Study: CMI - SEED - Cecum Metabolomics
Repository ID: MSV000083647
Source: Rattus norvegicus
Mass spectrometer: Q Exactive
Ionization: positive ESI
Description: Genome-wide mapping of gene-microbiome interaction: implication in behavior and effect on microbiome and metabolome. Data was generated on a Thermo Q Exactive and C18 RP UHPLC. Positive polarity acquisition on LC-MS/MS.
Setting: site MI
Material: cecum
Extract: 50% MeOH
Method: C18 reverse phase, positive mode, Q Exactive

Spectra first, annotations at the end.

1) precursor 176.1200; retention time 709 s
134.0713,3% [C7H8N3+ (loss of C3H6)]  134.0963,2% [C9H12N+ (loss of CH2N2)]  135.0916,7% [C8H11N2+ (loss of C2H3N)]  136.0867,7% [C7H10N3+ (loss of C3H4)]
136.0991,3% [C8H12N2+•]  137.0947,2% [C7H11N3+•]  148.0871,2% [C8H10N3+ (loss of C2H4)]  159.0916,2% [C10H11N2+ (loss of NH3)]
161.0948,3% [C9H11N3+•]  176.1181,100% [C10H14N3+ precursor]
2) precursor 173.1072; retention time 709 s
59.0607,1% [C2H7N2+]  117.0571,1% [C8H7N+•]  131.0819,2%  132.0804,2% [C9H10N+ (loss of C2H3N)]
133.0757,2% [C8H9N2+ (loss of C3H4)]  145.0761,1% [C9H9N2+ (loss of C2H4)]  147.0913,1% [C9H11N2+ (loss of C2H2)]  149.0710,1%
157.0757,2% [C10H9N2+ (loss of CH4)]  173.1071,100% [C11H13N2+ precursor]
3) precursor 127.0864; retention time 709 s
57.9352,27%  58.0656,16% [C3H8N+ (loss of C3H3NO)]  59.0608,92% [C2H7N2+ (loss of C4H4O)]  68.0498,17% [C4H6N+ (loss of C2H5NO)]
69.0338,29% [C4H5O+ (loss of C2H6N2)]  85.0761,52% [C4H9N2+ (loss of C2H2O)]  86.0602,17% [C4H8NO+ (loss of C2H3N)]  116.9717,24%
118.9674,14%  127.0868,100% [C6H11N2O+ precursor]
4) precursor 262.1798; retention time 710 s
57.0703,7% [C4H9+]  58.0656,29% [C3H8N+]  90.9767,2%  161.0960,1% [C11H13O+]
165.0918,2% [C10H13O2+ (loss of C6H11N)]  189.0904,6% [C12H13O2+ (loss of C4H11N)]  204.1134,1%  217.1586,2% [C15H21O+ (loss of CH3NO)]
245.1524,5%  262.1796,100% [C16H24NO2+ precursor]
5) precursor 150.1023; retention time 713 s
67.9351,7%  69.0450,8% [C3H5N2+ (loss of C5H7N)]  83.0605,6% [C4H7N2+ (loss of C4H5N)]  109.0759,27% [C6H9N2+ (loss of C2H3N)]
110.0599,6%  110.0838,20%  118.9670,12%  123.0916,8% [C7H11N2+ (loss of HCN)]
133.0754,12% [C8H9N2+ (loss of NH3)]  150.1024,100% [C8H12N3+ precursor]

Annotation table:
1 (176.1200): Composition C10H14N3+; not identified further. Estimated probability 0.92.
2 (173.1072): Best ion formula, uncertain: C11H13N2+. Estimated probability 0.86.
3 (127.0864): Likely formula C6H10N2O ([M+H]+, ion C6H11N2O+). Estimated probability 0.91.
Chance of each structure for C6H10N2O [M+H]+: 2,4-dimethyl-4,5-dihydro-1H-pyrimidin-6-one, CC1=NC(C)CC(=O)N1 (45%); 2-methyl-1,4,5,6-tetrahydro-1,3-diazepin-7-one, CC1=NCCCC(=O)N1 (6%); other (49%)
4 (262.1798): Composition C16H24NO2+; not identified further. Estimated probability 1.00.
5 (150.1023): Composition C8H12N3+; not identified further.
